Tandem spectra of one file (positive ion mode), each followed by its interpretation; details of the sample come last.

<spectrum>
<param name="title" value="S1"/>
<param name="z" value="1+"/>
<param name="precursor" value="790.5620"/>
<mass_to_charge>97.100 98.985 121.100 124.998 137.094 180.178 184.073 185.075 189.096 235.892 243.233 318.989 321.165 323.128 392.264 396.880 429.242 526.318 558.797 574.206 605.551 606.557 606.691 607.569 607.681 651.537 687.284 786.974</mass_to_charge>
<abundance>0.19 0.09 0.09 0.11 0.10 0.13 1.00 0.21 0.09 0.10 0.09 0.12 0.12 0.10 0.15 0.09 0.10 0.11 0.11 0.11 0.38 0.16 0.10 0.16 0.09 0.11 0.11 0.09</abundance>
<assignment>"C7H13+" "H4O4P+" "" "" "" "" "" "" "" "" "C15H31O2+" "" "C25H21+" "C20H19O4+" "C19H38NO7+" "" "" "" "" "" "C39H73O4+" "" "" "C39H75O4+" "" "" "" ""</assignment>
</spectrum>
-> [M+H]+ of PS 36:1, C42H80NO10P (rule-based lipid annotation). Eluted at 8.3 min.

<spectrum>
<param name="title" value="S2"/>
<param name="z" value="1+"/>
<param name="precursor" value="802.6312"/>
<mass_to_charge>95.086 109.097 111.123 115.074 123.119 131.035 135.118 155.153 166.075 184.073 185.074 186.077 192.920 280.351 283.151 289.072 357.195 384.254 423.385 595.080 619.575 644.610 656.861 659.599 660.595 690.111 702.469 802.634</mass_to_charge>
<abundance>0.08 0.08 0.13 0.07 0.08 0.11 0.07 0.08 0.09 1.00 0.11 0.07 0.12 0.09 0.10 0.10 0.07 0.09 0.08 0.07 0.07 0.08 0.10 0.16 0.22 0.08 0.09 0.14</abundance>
<assignment>"C7H11+" "" "" "" "" "C5H7O4+" "" "" "" "C5H15NO4P+" "" "" "" "" "" "" "" "C24H34NO3+" "" "" "C37H80O4P+" "C39H83NO3P+" "" "C43H79O4+" "C42H78NO4+" "" "" "C45H89NO8P+ (precursor)"</assignment>
</spectrum>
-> Lipid: PC 37:1 (C45H88NO8P, [M+H]+). Eluted at 8.6 min.

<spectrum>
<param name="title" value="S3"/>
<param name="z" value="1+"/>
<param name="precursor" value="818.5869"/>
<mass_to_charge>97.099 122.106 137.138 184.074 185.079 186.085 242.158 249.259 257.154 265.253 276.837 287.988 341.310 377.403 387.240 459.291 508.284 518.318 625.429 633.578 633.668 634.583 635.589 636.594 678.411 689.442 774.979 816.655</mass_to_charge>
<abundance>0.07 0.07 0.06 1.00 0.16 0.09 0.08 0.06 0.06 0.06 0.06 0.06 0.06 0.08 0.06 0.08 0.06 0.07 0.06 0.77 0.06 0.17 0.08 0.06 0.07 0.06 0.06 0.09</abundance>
<assignment>"" "" "" "" "" "" "" "C18H33+" "C17H21O2+" "C18H33O+" "" "" "" "" "" "" "" "" "" "C41H77O4+" "" "" "" "C40H78NO4+" "" "C36H66O10P+" "" ""</assignment>
</spectrum>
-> phosphatidylserine; PS 38:1; C44H84NO10P; [M+H]+. Only the total of carbons and double bonds is known. Eluted at 9.6 min.

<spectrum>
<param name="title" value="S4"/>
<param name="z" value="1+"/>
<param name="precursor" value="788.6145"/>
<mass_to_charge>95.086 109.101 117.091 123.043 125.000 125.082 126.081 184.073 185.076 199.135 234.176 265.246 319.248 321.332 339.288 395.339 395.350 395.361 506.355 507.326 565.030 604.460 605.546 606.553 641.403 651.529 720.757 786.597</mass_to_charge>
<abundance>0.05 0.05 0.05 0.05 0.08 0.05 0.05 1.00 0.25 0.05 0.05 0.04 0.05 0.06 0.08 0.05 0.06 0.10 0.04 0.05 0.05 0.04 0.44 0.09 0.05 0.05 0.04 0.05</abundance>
<assignment>"C7H11+" "C8H13+" "C6H13O2+" "C7H7O2+" "C2H6O4P+" "" "" "C5H15NO4P+" "" "" "" "" "C17H35O5+" "" "C21H39O3+" "" "C25H47O3+" "" "" "" "" "" "" "" "" "C36H76O7P+" "" ""</assignment>
</spectrum>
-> phosphatidylcholine; PC 36:1; C44H86NO8P; [M+H]+. Sum composition; the individual chains are not resolved. Eluted at 9.6 min.

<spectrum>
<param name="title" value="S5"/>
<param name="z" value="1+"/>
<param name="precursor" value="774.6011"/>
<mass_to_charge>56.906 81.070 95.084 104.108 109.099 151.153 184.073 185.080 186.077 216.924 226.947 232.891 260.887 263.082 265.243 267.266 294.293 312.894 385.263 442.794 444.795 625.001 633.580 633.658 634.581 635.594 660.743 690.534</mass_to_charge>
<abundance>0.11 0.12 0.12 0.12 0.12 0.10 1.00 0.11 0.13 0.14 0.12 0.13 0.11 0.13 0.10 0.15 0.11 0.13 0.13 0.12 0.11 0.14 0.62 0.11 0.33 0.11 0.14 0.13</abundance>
<assignment>"" "C6H9+" "" "C5H14NO+" "" "" "C5H15NO4P+" "C9H13O4+" "" "" "" "" "" "C14H16O3P+" "" "" "" "" "" "" "" "" "C41H77O4+" "" "" "C41H79O4+" "" "C42H75O5P+•"</assignment>
</spectrum>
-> Ion formula C43H85NO8P+; adduct and structure open. Eluted at 13.3 min.

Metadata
Source: Mus musculus
Mass spectrometer: maXis
This injection: extract: ethanol-water (9:1); method: extraction ethanol-water (9:1); C18 positive ESI; sex: female; health: healthy; genotype: specific pathogen free
Project: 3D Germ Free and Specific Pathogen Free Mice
